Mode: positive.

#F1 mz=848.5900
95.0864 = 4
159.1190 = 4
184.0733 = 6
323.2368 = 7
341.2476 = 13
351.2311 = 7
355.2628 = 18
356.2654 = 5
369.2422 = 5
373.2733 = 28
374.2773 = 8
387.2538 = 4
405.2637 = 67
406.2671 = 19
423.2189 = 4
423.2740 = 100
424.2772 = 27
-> No annotation. tR 260 s.

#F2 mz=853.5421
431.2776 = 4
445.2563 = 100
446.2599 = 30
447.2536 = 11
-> No confident match or formula. tR 260 s.

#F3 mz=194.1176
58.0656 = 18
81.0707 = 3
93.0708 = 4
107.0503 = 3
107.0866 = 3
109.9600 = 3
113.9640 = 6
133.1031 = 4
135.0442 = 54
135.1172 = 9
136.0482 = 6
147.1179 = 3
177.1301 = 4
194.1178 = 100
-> The ion is C11H16NO2+. Estimated probability 1.00. tR 263 s.
Possible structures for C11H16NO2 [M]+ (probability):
  (4-carboxyphenyl)methyl-trimethylazanium, C[N+](C)(C)Cc1ccc(C(=O)O)cc1, p=0.30
  something else, p=0.70
Fragment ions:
  194.1178 = C11H16NO2+ (precursor)
  135.1172 = C10H15+ (loss of CHNO2)
  135.0442 = C8H7O2+ (loss of C3H9N)
  107.0866 = C8H11+ (loss of C3H5NO2)
  107.0503 = C7H7O+ (loss of C4H9NO)
  93.0708 = C7H9+ (loss of C4H7NO2)
  81.0707 = C6H9+ (loss of C5H7NO2)
  58.0656 = C3H8N+ (loss of C8H8O2)

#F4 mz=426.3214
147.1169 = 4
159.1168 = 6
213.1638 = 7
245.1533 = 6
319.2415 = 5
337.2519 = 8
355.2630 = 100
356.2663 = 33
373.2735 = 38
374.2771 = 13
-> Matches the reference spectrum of cholic acid. Formula C24H40O5, ion [M+NH4]+, structure CC(CCC(=O)O)C1CCC2C3C(O)CC4CC(O)CCC4(C)C3CC(O)C12C. Class: Lipids and lipid-like molecules > Steroids and steroid derivatives. tR 264 s.
Fragment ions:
  373.2735 = C24H37O3+ (loss of 2 H2O + NH3)
  355.2630 = C24H35O2+ (loss of H9NO3)
  337.2519 = C24H33O+ (loss of H11NO4)
  213.1638 = C16H21+
  159.1168 = C12H15+
  147.1169 = C11H15+

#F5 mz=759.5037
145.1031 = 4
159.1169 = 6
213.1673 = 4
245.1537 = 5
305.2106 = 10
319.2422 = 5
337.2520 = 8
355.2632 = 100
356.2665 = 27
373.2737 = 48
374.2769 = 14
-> Unassigned. tR 264 s.

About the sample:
Organism or sample type: Mus musculus
MS platform: Q Exactive
Genotype: Ldlr knockout
Material: feces
Method: RPLC positive mode Q Exactive
Medium: high-fat diet
Time: age 14 weeks
Health: healthy
Treatment: air (control)
Project: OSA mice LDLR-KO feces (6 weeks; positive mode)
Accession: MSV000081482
